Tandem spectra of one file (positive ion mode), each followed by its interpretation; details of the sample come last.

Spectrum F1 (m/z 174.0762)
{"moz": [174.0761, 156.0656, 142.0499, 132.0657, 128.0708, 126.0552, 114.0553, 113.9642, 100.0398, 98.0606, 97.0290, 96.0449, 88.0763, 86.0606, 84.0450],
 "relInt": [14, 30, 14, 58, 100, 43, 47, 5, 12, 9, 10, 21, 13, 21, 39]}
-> Likely formula C7H11NO4 ([M+H]+, ion C7H12NO4+). Confidence 0.96. tR 0.8 min.
Fragment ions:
- 174.0761 = precursor
- 156.0656 = C7H10NO3+ (H2O lost)
- 142.0499 = C6H8NO3+ (CH4O lost)
- 132.0657 = C5H10NO3+ (C2H2O lost)
- 128.0708 = C6H10NO2+ (CH2O2 lost)
- 126.0552 = C6H8NO2+ (CH4O2 lost)
- 114.0553 = C5H8NO2+ (C2H4O2 lost)
- 100.0398 = C4H6NO2+ (C3H6O2 lost)
- 98.0606 = C5H8NO+ (C2H4O3 lost)
- 97.0290 = C5H5O2+ (C2H7NO2 lost)
- 96.0449 = C5H6NO+ (C2H6O3 lost)
- 88.0763 = C4H10NO+ (C3H2O3 lost)
- 86.0606 = C4H8NO+ (C3H4O3 lost)
- 84.0450 = C4H6NO+ (C3H6O3 lost)

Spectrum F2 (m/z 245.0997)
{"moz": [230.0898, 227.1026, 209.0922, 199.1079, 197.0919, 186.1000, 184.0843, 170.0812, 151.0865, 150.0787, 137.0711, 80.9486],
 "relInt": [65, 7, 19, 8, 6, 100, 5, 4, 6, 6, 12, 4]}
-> No annotation. tR 0.7 min.

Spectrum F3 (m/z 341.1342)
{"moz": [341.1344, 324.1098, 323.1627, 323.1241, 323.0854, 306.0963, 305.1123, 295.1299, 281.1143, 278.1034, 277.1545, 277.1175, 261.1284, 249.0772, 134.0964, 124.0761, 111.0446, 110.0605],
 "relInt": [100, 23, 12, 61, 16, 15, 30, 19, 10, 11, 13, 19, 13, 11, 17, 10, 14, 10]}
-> Composition C15H21N2O7+; not identified further. Confidence 0.99. tR 2.2 min.
Fragment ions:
- 341.1344 = precursor
- 324.1098 = C15H18NO7+ (NH3 lost)
- 323.1241 = C15H19N2O6+ (H2O lost)
- 295.1299 = C14H19N2O5+ (CH2O2 lost)
- 281.1143 = C13H17N2O5+ (C2H4O2 lost)
- 278.1034 = C14H16NO5+ (CH5NO2 lost)
- 249.0772 = C13H13O5+ (C2H8N2O2 lost)
- 134.0964 = C9H12N+
- 124.0761 = C7H10NO+
- 111.0446 = C6H7O2+
- 110.0605 = C6H8NO+

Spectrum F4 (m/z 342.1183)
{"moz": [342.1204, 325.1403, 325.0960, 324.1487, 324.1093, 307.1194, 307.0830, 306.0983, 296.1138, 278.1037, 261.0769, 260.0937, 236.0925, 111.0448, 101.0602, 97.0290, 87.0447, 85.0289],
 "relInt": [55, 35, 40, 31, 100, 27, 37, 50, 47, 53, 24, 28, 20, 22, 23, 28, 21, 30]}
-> Likely formula C15H19NO8 ([M+H]+, ion C15H20NO8+). Confidence 0.82. tR 2.6 min.
Fragment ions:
- 342.1204 = precursor
- 324.1093 = C15H18NO7+ (H2O lost)
- 307.0830 = C15H15O7+ (H2O + NH3 lost)
- 306.0983 = C15H16NO6+ (2 H2O lost)
- 296.1138 = C14H18NO6+ (CH2O2 lost)
- 278.1037 = C14H16NO5+ (CH2O2 + H2O lost)
- 261.0769 = C14H13O5+ (CH7NO3 lost)
- 236.0925 = C12H14NO4+
- 111.0448 = C6H7O2+
- 101.0602 = C5H9O2+
- 97.0290 = C5H5O2+
- 87.0447 = C4H7O2+
- 85.0289 = C4H5O2+

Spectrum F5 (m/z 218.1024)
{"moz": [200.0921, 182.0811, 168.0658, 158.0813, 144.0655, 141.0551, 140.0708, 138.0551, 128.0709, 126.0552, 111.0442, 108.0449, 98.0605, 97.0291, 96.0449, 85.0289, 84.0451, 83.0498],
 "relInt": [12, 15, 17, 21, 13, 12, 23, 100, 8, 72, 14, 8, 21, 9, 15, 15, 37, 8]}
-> Composition C9H16NO5+; not identified further. Confidence 1.00. tR 0.9 min.
Fragment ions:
- 200.0921 = C9H14NO4+ (H2O lost)
- 182.0811 = C9H12NO3+ (2 H2O lost)
- 168.0658 = C8H10NO3+ (CH6O2 lost)
- 158.0813 = C7H12NO3+ (C2H4O2 lost)
- 144.0655 = C6H10NO3+ (C3H6O2 lost)
- 141.0551 = C7H9O3+ (C2H7NO2 lost)
- 140.0708 = C7H10NO2+ (C2H6O3 lost)
- 138.0551 = C7H8NO2+ (C2H8O3 lost)
- 128.0709 = C6H10NO2+ (C3H6O3 lost)
- 126.0552 = C6H8NO2+ (C3H8O3 lost)
- 111.0442 = C6H7O2+
- 108.0449 = C6H6NO+
- 98.0605 = C5H8NO+
- 97.0291 = C5H5O2+
- 96.0449 = C5H6NO+
- 85.0289 = C4H5O2+
- 84.0451 = C4H6NO+
- 83.0498 = C5H7O+

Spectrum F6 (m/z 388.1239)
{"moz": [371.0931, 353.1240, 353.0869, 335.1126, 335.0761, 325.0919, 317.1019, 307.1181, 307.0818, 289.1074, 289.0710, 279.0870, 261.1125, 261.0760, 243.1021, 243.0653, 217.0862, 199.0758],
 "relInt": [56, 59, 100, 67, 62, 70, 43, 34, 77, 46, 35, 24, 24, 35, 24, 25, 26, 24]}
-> Likely formula C16H18O10 ([M+NH4]+, ion C16H22NO10+). Confidence 0.93. tR 2.4 min.
Fragment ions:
- 353.0869 = C16H17O9+ (H2O + NH3 lost)
- 335.0761 = C16H15O8+ (2 H2O + NH3 lost)
- 325.0919 = C15H17O8+ (CH5NO2 lost)
- 307.0818 = C15H15O7+ (CH7NO3 lost)
- 289.0710 = C15H13O6+ (CH9NO4 lost)
- 279.0870 = C14H15O6+
- 261.1125 = C15H17O4+
- 261.0760 = C14H13O5+
- 243.1021 = C15H15O3+
- 243.0653 = C14H11O4+
- 217.0862 = C13H13O3+
- 199.0758 = C13H11O2+

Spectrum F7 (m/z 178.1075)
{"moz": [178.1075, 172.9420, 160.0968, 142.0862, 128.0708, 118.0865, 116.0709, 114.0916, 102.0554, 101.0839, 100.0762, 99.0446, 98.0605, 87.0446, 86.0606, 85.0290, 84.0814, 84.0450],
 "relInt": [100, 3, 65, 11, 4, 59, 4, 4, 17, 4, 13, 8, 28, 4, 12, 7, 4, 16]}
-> Likely formula C7H15NO4 ([M+H]+, ion C7H16NO4+). Confidence 0.90. tR 0.6 min.
Fragment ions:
- 178.1075 = precursor
- 160.0968 = C7H14NO3+ (H2O lost)
- 142.0862 = C7H12NO2+ (2 H2O lost)
- 128.0708 = C6H10NO2+ (CH6O2 lost)
- 118.0865 = C5H12NO2+ (C2H4O2 lost)
- 116.0709 = C5H10NO2+ (C2H6O2 lost)
- 114.0916 = C6H12NO+ (CH2O2 + H2O lost)
- 102.0554 = C4H8NO2+ (C3H8O2 lost)
- 100.0762 = C5H10NO+ (C2H6O3 lost)
- 99.0446 = C5H7O2+ (C2H9NO2 lost)
- 98.0605 = C5H8NO+ (C2H8O3 lost)
- 87.0446 = C4H7O2+ (C3H9NO2 lost)
- 86.0606 = C4H8NO+ (C3H8O3 lost)
- 85.0290 = C4H5O2+ (C3H11NO2 lost)
- 84.0814 = C5H10N+ (C2H6O4 lost)
- 84.0450 = C4H6NO+ (C3H10O3 lost)

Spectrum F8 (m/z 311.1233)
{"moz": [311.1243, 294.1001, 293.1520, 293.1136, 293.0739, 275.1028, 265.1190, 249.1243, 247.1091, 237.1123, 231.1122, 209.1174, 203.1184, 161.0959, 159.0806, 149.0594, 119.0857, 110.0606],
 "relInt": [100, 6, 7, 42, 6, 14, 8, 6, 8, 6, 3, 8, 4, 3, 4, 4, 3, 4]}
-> Likely formula C14H18N2O6 ([M+H]+, ion C14H19N2O6+). Confidence 0.85. tR 1.6 min.
Fragment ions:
- 311.1243 = precursor
- 293.1136 = C14H17N2O5+ (H2O lost)
- 275.1028 = C14H15N2O4+ (2 H2O lost)
- 265.1190 = C13H17N2O4+ (CH2O2 lost)
- 249.1243 = C13H17N2O3+ (CH2O3 lost)
- 247.1091 = C13H15N2O3+ (CH2O2 + H2O lost)
- 237.1123 = C13H17O4+ (CH2N2O2 lost)
- 209.1174 = C12H17O3+
- 203.1184 = C12H15N2O+
- 161.0959 = C11H13O+
- 159.0806 = C11H11O+
- 149.0594 = C9H9O2+
- 119.0857 = C9H11+
- 110.0606 = C6H8NO+

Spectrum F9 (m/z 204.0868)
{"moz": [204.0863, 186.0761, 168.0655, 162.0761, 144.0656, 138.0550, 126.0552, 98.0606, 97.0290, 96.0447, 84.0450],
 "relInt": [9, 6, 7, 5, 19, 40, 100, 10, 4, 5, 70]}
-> Neutral formula C8H15NO6 ([M+H-H2O]+); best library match N-acetylglucosamine, SMILES CC(=O)NC1C(O)OC(CO)C(O)C1O. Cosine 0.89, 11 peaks. tR 1.1 min.
Fragment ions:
- 204.0863 = precursor
- 186.0761 = C8H12NO4+ (H2O lost)
- 168.0655 = C8H10NO3+ (2 H2O lost)
- 144.0656 = C6H10NO3+ (C2H4O2 lost)
- 138.0550 = C7H8NO2+ (CH6O3 lost)
- 126.0552 = C6H8NO2+ (C2H6O3 lost)
- 98.0606 = C5H8NO+
- 97.0290 = C5H5O2+
- 96.0447 = C5H6NO+
- 84.0450 = C4H6NO+

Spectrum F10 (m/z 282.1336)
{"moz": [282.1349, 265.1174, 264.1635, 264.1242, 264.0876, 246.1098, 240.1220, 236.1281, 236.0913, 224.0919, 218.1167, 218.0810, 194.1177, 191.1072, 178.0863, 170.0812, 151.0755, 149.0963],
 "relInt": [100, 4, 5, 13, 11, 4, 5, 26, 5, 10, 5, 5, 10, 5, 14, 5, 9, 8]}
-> Likely formula C14H19NO5 ([M+H]+, ion C14H20NO5+). Confidence 0.94. tR 2.3 min.
Fragment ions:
- 282.1349 = precursor
- 264.1242 = C14H18NO4+ (H2O lost)
- 236.1281 = C13H18NO3+ (CH2O2 lost)
- 224.0919 = C11H14NO4+ (C3H6O lost)
- 218.0810 = C12H12NO3+ (C2H8O2 lost)
- 194.1177 = C11H16NO2+ (C3H4O3 lost)
- 191.1072 = C12H15O2+ (C2H5NO3 lost)
- 178.0863 = C10H12NO2+
- 170.0812 = C8H12NO3+
- 151.0755 = C9H11O2+
- 149.0963 = C10H13O+

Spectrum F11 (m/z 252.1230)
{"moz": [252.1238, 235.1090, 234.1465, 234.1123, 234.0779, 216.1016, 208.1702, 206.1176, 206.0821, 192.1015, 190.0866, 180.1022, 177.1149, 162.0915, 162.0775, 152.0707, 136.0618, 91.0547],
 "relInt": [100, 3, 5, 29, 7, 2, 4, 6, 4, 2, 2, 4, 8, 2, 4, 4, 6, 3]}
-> Composition C13H18NO4+; not identified further. Confidence 1.00. tR 1.6 min.
Fragment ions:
- 252.1238 = precursor
- 234.1123 = C13H16NO3+ (H2O lost)
- 216.1016 = C13H14NO2+ (2 H2O lost)
- 206.1176 = C12H16NO2+ (CH2O2 lost)
- 206.0821 = C11H12NO3+ (C2H6O lost)
- 192.1015 = C11H14NO2+ (C2H4O2 lost)
- 190.0866 = C11H12NO2+ (C2H6O2 lost)
- 180.1022 = C10H14NO2+ (C3H4O2 lost)
- 177.1149 = C11H15NO+•
- 162.0915 = C10H12NO+ (C3H6O3 lost)
- 162.0775 = C6H12NO4+ (C7H6 lost)
- 152.0707 = C8H10NO2+
- 136.0618 = C4H10NO4+
- 91.0547 = C7H7+

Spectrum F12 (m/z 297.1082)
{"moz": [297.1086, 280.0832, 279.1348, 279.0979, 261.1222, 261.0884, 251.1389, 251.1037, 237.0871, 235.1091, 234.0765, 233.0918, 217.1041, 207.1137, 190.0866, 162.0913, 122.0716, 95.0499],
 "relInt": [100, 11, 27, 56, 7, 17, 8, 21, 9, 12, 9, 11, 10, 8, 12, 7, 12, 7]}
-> Composition C13H17N2O6+; not identified further. Confidence 1.00. tR 1.6 min.
Fragment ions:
- 297.1086 = precursor
- 280.0832 = C13H14NO6+ (NH3 lost)
- 279.0979 = C13H15N2O5+ (H2O lost)
- 261.0884 = C13H13N2O4+ (2 H2O lost)
- 251.1037 = C12H15N2O4+ (CH2O2 lost)
- 237.0871 = C11H13N2O4+ (C2H4O2 lost)
- 235.1091 = C12H15N2O3+ (CH2O3 lost)
- 234.0765 = C12H12NO4+ (CH5NO2 lost)
- 207.1137 = C11H15N2O2+ (C2H2O4 lost)
- 190.0866 = C11H12NO2+
- 162.0913 = C10H12NO+
- 95.0499 = C6H7O+

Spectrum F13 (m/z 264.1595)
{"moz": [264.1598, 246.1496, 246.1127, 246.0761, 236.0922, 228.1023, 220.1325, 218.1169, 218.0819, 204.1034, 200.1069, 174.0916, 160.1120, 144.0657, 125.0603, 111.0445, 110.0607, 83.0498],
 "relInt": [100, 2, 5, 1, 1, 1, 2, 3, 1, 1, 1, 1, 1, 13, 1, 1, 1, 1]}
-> Composition C15H22NO3+; not identified further. Confidence 0.91. tR 1.9 min.
Fragment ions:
- 264.1598 = precursor
- 246.1496 = C15H20NO2+ (H2O lost)
- 204.1034 = C12H14NO2+ (C3H8O lost)
- 200.1069 = C13H14NO+ (C2H8O2 lost)
- 174.0916 = C11H12NO+ (C4H10O2 lost)
- 160.1120 = C11H14N+
- 144.0657 = C6H10NO3+
- 125.0603 = C7H9O2+
- 111.0445 = C6H7O2+
- 110.0607 = C6H8NO+
- 83.0498 = C5H7O+

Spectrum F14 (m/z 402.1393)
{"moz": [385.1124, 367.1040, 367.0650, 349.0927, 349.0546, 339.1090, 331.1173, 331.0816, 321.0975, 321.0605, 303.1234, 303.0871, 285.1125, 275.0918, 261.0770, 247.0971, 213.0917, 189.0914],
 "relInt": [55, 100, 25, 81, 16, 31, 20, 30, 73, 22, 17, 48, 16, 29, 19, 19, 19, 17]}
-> Likely formula C17H20O10 ([M+NH4]+, ion C17H24NO10+). Confidence 0.97. tR 2.3 min.
Fragment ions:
- 367.1040 = C17H19O9+ (H2O + NH3 lost)
- 349.0927 = C17H17O8+ (2 H2O + NH3 lost)
- 339.1090 = C16H19O8+ (CH5NO2 lost)
- 331.0816 = C17H15O7+ (H9NO3 lost)
- 321.0975 = C16H17O7+ (CH7NO3 lost)
- 321.0605 = C15H13O8+ (C2H11NO2 lost)
- 303.0871 = C16H15O6+ (CH9NO4 lost)
- 275.0918 = C15H15O5+
- 261.0770 = C14H13O5+
- 247.0971 = C14H15O4+
- 213.0917 = C14H13O2+
- 189.0914 = C12H13O2+

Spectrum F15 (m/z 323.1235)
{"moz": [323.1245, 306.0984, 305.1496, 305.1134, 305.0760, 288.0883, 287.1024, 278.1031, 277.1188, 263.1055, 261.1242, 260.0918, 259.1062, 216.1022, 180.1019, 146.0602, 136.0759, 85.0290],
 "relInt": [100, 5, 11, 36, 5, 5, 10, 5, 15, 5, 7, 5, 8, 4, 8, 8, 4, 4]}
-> Composition C15H19N2O6+; not identified further. Confidence 0.99. tR 2.2 min.
Fragment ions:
- 323.1245 = precursor
- 306.0984 = C15H16NO6+ (NH3 lost)
- 305.1134 = C15H17N2O5+ (H2O lost)
- 288.0883 = C15H14NO5+ (H2O + NH3 lost)
- 287.1024 = C15H15N2O4+ (2 H2O lost)
- 278.1031 = C14H16NO5+ (CH3NO lost)
- 277.1188 = C14H17N2O4+ (CH2O2 lost)
- 261.1242 = C14H17N2O3+ (CH2O3 lost)
- 260.0918 = C14H14NO4+ (CH5NO2 lost)
- 259.1062 = C11H17NO6+•
- 216.1022 = C13H14NO2+
- 180.1019 = C10H14NO2+
- 146.0602 = C9H8NO+
- 136.0759 = C8H10NO+
- 85.0290 = C4H5O2+

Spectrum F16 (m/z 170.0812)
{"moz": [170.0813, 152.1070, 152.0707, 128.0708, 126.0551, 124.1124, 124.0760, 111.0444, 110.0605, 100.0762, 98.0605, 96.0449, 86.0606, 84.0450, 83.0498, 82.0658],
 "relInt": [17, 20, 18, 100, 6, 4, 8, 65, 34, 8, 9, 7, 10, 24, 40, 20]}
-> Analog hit: 2-Acetamidophenol | CC(=O)Nc1ccccc1O | [M+H]+ | delta +18.0106 | +H2O. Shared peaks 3, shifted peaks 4. Ion formula C8H12NO3+. The formula is firmer than the structure. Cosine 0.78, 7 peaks. tR 0.8 min.
Fragment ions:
- 170.0813 = precursor
- 152.0707 = C8H10NO2+ (H2O lost)
- 128.0708 = C6H10NO2+ (C2H2O lost)
- 111.0444 = C6H7O2+ (C2H5NO lost)
- 110.0605 = C6H8NO+ (C2H4O2 lost)
- 100.0762 = C5H10NO+ (C3H2O2 lost)
- 98.0605 = C5H8NO+ (C3H4O2 lost)
- 83.0498 = C5H7O+ (C3H5NO2 lost)
- 82.0658 = C5H8N+ (C3H4O3 lost)

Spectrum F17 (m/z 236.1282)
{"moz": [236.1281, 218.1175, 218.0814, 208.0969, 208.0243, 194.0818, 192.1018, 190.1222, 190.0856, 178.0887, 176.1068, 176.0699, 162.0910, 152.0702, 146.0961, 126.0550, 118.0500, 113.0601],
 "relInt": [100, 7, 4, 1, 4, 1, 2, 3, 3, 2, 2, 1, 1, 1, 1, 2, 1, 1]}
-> Composition C13H18NO3+; not identified further. Confidence 1.00. tR 1.7 min.
Fragment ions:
- 236.1281 = precursor
- 218.1175 = C13H16NO2+ (H2O lost)
- 208.0969 = C11H14NO3+ (C2H4 lost)
- 194.0818 = C10H12NO3+ (C3H6 lost)
- 192.1018 = C11H14NO2+ (C2H4O lost)
- 190.1222 = C12H16NO+ (CH2O2 lost)
- 176.1068 = C11H14NO+ (C2H4O2 lost)
- 162.0910 = C10H12NO+ (C3H6O2 lost)
- 152.0702 = C8H10NO2+ (C5H8O lost)
- 146.0961 = C10H12N+ (C3H6O3 lost)
- 126.0550 = C6H8NO2+
- 118.0500 = C4H8NO3+
- 113.0601 = C6H9O2+

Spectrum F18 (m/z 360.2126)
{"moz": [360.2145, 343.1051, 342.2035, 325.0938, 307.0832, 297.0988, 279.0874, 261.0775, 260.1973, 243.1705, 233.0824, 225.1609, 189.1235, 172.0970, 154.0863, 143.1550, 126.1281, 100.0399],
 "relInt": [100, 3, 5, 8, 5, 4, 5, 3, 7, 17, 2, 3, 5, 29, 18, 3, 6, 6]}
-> Composition C16H30N3O6+; not identified further. Confidence 0.98. tR 2.0 min.
Fragment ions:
- 360.2145 = precursor
- 342.2035 = C16H28N3O5+ (H2O lost)
- 260.1973 = C12H26N3O3+
- 243.1705 = C12H23N2O3+
- 225.1609 = C12H21N2O2+
- 189.1235 = C8H17N2O3+
- 172.0970 = C8H14NO3+
- 154.0863 = C8H12NO2+
- 143.1550 = C8H19N2+
- 126.1281 = C8H16N+
- 100.0399 = C4H6NO2+

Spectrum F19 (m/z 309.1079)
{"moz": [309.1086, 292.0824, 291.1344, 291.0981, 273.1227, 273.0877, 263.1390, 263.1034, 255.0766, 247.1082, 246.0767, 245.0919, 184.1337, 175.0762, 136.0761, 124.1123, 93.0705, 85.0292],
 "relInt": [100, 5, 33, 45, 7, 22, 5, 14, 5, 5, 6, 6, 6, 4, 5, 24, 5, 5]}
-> Composition C14H17N2O6+; not identified further. Confidence 0.99. tR 2.0 min.
Chance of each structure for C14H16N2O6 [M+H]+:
- Indicaxanthin, O=C([O-])C1=CC(=CC=[N+]2CCCC2C(=O)O)CC(C(=O)O)N1 12%
- not listed 88%
Fragment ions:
- 309.1086 = precursor
- 292.0824 = C14H14NO6+ (NH3 lost)
- 291.0981 = C14H15N2O5+ (H2O lost)
- 273.0877 = C14H13N2O4+ (2 H2O lost)
- 263.1034 = C13H15N2O4+ (CH2O2 lost)
- 255.0766 = C14H11N2O3+ (3 H2O lost)
- 247.1082 = C13H15N2O3+ (CH2O3 lost)
- 246.0767 = C13H12NO4+ (CH5NO2 lost)
- 245.0919 = C13H13N2O3+ (CH2O2 + H2O lost)
- 175.0762 = C11H11O2+
- 136.0761 = C8H10NO+
- 124.1123 = C8H14N+
- 93.0705 = C7H9+
- 85.0292 = C4H5O2+

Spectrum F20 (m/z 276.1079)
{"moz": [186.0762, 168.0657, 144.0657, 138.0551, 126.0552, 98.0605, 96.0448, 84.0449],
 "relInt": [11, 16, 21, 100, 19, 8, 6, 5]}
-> Composition C11H18NO7+; not identified further. Class: Organooxygen compounds. Confidence 1.00. tR 2.0 min.
Fragment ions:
- 186.0762 = C8H12NO4+ (C3H6O3 lost)
- 168.0657 = C8H10NO3+
- 144.0657 = C6H10NO3+
- 138.0551 = C7H8NO2+
- 126.0552 = C6H8NO2+
- 98.0605 = C5H8NO+
- 96.0448 = C5H6NO+
- 84.0449 = C4H6NO+

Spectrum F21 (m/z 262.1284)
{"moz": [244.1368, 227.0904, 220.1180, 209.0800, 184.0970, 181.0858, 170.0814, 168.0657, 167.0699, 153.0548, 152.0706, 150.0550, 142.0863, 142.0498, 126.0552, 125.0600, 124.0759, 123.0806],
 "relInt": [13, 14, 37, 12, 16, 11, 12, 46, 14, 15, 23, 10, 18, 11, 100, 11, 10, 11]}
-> Composition C11H20NO6+; not identified further. Confidence 1.00. tR 2.4 min.
Fragment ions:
- 220.1180 = C9H18NO5+ (C2H2O lost)
- 184.0970 = C9H14NO3+ (C2H6O3 lost)
- 181.0858 = C10H13O3+ (CH7NO3 lost)
- 170.0814 = C8H12NO3+ (C3H8O3 lost)
- 168.0657 = C8H10NO3+ (C3H10O3 lost)
- 167.0699 = C9H11O3+ (C2H9NO3 lost)
- 153.0548 = C8H9O3+
- 152.0706 = C8H10NO2+
- 150.0550 = C8H8NO2+
- 142.0863 = C7H12NO2+
- 142.0498 = C6H8NO3+
- 126.0552 = C6H8NO2+
- 125.0600 = C7H9O2+
- 124.0759 = C7H10NO+
- 123.0806 = C8H11O+

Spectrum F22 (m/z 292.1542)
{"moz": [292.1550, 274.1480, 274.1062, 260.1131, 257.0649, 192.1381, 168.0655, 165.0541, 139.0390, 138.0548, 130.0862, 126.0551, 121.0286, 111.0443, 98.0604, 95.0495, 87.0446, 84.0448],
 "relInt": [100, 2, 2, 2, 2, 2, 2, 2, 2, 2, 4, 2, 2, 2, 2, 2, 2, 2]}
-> Composition C16H22NO4+; not identified further. Confidence 0.91. tR 0.8 min.
Fragment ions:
- 292.1550 = precursor
- 192.1381 = C12H18NO+
- 168.0655 = C8H10NO3+
- 165.0541 = C9H9O3+
- 139.0390 = C7H7O3+
- 138.0548 = C7H8NO2+
- 130.0862 = C6H12NO2+
- 126.0551 = C6H8NO2+
- 121.0286 = C7H5O2+
- 111.0443 = C6H7O2+
- 98.0604 = C5H8NO+
- 95.0495 = C6H7O+
- 87.0446 = C4H7O2+
- 84.0448 = C4H6NO+

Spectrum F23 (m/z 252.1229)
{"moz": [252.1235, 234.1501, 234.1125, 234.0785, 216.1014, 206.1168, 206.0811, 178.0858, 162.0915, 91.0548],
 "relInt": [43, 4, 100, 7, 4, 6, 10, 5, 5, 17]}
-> Likely formula C13H17NO4 ([M+H]+, ion C13H18NO4+). Confidence 0.96. tR 2.5 min.
Fragment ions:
- 252.1235 = precursor
- 234.1125 = C13H16NO3+ (H2O lost)
- 206.0811 = C11H12NO3+ (C2H6O lost)
- 178.0858 = C10H12NO2+ (C3H6O2 lost)
- 162.0915 = C10H12NO+ (C3H6O3 lost)
- 91.0548 = C7H7+

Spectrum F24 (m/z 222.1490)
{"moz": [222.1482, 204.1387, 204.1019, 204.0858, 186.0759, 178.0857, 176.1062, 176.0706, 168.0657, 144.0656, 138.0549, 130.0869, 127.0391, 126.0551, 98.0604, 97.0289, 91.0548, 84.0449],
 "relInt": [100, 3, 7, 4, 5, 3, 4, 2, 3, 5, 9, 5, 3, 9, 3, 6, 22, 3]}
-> Composition C13H20NO2+; not identified further. Confidence 1.00. tR 0.9 min.
Fragment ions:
- 222.1482 = precursor
- 204.1387 = C13H18NO+ (H2O lost)
- 138.0549 = C7H8NO2+ (C6H12 lost)
- 130.0869 = C6H12NO2+ (C7H8 lost)
- 126.0551 = C6H8NO2+ (C7H12 lost)
- 98.0604 = C5H8NO+
- 97.0289 = C5H5O2+
- 91.0548 = C7H7+
- 84.0449 = C4H6NO+

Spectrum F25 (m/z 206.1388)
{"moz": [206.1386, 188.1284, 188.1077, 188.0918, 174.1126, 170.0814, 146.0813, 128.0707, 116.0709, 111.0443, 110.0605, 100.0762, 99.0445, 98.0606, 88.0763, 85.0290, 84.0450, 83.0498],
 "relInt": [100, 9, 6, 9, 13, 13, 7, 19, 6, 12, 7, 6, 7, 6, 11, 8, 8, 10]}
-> Composition C9H20NO4+; not identified further. Confidence 1.00. tR 0.8 min.
Fragment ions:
- 206.1386 = precursor
- 188.1284 = C9H18NO3+ (H2O lost)
- 174.1126 = C8H16NO3+ (CH4O lost)
- 146.0813 = C6H12NO3+ (C3H8O lost)
- 128.0707 = C6H10NO2+ (C3H10O2 lost)
- 116.0709 = C5H10NO2+ (C4H10O2 lost)
- 111.0443 = C6H7O2+ (C3H13NO2 lost)
- 110.0605 = C6H8NO+ (C3H12O3 lost)
- 100.0762 = C5H10NO+
- 99.0445 = C5H7O2+
- 98.0606 = C5H8NO+
- 88.0763 = C4H10NO+
- 85.0290 = C4H5O2+
- 84.0450 = C4H6NO+
- 83.0498 = C5H7O+

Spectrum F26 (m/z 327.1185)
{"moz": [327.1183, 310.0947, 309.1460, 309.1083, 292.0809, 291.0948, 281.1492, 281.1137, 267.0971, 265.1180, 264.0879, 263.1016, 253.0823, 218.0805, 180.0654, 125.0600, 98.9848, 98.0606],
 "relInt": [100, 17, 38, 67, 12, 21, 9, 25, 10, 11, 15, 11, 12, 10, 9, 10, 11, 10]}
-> Composition C14H19N2O7+; not identified further. Class: Carboxylic acids and derivatives. Confidence 0.99. tR 1.7 min.
Fragment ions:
- 327.1183 = precursor
- 309.1083 = C14H17N2O6+ (H2O lost)
- 281.1137 = C13H17N2O5+ (CH2O2 lost)
- 265.1180 = C13H17N2O4+ (CH2O3 lost)
- 264.0879 = C13H14NO5+ (CH5NO2 lost)
- 253.0823 = C11H13N2O5+ (C3H6O2 lost)
- 180.0654 = C9H10NO3+
- 125.0600 = C7H9O2+
- 98.0606 = C5H8NO+

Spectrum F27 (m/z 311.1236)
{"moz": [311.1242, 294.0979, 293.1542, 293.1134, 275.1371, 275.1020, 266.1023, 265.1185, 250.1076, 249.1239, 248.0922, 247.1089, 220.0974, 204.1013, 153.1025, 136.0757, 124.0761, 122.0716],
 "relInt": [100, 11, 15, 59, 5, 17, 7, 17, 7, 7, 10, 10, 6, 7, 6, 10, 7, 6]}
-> Likely formula C14H18N2O6 ([M+H]+, ion C14H19N2O6+). Confidence 0.86. tR 2.2 min.
Fragment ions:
- 311.1242 = precursor
- 294.0979 = C14H16NO6+ (NH3 lost)
- 293.1134 = C14H17N2O5+ (H2O lost)
- 266.1023 = C13H16NO5+ (CH3NO lost)
- 265.1185 = C13H17N2O4+ (CH2O2 lost)
- 250.1076 = C13H16NO4+ (CH3NO2 lost)
- 249.1239 = C13H17N2O3+ (CH2O3 lost)
- 248.0922 = C13H14NO4+ (CH5NO2 lost)
- 247.1089 = C13H15N2O3+ (CH2O2 + H2O lost)
- 220.0974 = C12H14NO3+ (C2H5NO3 lost)
- 153.1025 = C8H13N2O+
- 136.0757 = C8H10NO+
- 124.0761 = C7H10NO+

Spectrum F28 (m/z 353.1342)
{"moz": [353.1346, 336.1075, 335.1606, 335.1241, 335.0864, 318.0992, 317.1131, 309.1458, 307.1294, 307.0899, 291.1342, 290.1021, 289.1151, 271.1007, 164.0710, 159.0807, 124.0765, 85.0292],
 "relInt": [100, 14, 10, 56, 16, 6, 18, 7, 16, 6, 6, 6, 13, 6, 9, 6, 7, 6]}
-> Tentative composition C16H21N2O7+. Confidence 0.75. tR 2.2 min.
Fragment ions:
- 353.1346 = precursor
- 336.1075 = C16H18NO7+ (NH3 lost)
- 335.1241 = C16H19N2O6+ (H2O lost)
- 318.0992 = C16H16NO6+ (H2O + NH3 lost)
- 317.1131 = C16H17N2O5+ (2 H2O lost)
- 309.1458 = C15H21N2O5+ (CO2 lost)
- 307.1294 = C15H19N2O5+ (CH2O2 lost)
- 291.1342 = C15H19N2O4+ (CH2O3 lost)
- 290.1021 = C15H16NO5+ (CH5NO2 lost)
- 164.0710 = C9H10NO2+
- 159.0807 = C11H11O+
- 124.0765 = C7H10NO+
- 85.0292 = C4H5O2+

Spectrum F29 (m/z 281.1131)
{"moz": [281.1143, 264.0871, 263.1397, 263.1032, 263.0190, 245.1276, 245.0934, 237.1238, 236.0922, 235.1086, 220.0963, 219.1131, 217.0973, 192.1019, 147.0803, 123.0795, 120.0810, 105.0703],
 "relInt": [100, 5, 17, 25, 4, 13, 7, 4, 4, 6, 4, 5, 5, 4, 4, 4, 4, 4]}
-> Composition C13H17N2O5+; not identified further. Confidence 0.99. tR 1.7 min.
Fragment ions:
- 281.1143 = precursor
- 264.0871 = C13H14NO5+ (NH3 lost)
- 263.1032 = C13H15N2O4+ (H2O lost)
- 245.0934 = C13H13N2O3+ (2 H2O lost)
- 237.1238 = C12H17N2O3+ (CO2 lost)
- 236.0922 = C12H14NO4+ (CH3NO lost)
- 235.1086 = C12H15N2O3+ (CH2O2 lost)
- 219.1131 = C12H15N2O2+ (CH2O3 lost)
- 217.0973 = C12H13N2O2+ (CH2O2 + H2O lost)
- 192.1019 = C11H14NO2+ (C2H3NO3 lost)
- 147.0803 = C10H11O+
- 120.0810 = C8H10N+
- 105.0703 = C8H9+

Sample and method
Source given for the study: environmental samples
Instrument: Q Exactive
Study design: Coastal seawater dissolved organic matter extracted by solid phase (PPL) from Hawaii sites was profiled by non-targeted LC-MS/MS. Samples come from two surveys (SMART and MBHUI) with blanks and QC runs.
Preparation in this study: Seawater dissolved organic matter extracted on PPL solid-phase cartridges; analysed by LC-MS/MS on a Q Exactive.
Material: seawater dissolved organic matter (PPL extract)
Extract: PPL solid phase extraction
Setting: coastal survey (SMART)
Study: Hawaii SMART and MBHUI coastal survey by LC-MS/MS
Tags: DOM, Hawaii, Non-targeted LC-MS/MS
